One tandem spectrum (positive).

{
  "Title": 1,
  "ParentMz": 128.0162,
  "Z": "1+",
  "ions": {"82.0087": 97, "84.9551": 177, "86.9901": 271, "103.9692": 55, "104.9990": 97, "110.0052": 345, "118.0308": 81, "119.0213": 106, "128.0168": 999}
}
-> Ion formula C5H6NOS+; adduct and structure open. Likely class: Pyridines and derivatives. Eluted at 0.2 min.
Fragment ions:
  128.0168 precursor
  110.0052 C5H4NS+ (loss of H2O)
  86.9901 C3H3OS+ (loss of C2H3N)

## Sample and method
Sample origin: Homo sapiens
Instrument: maXis
This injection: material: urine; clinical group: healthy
Project: DrugMetabolism
Tags: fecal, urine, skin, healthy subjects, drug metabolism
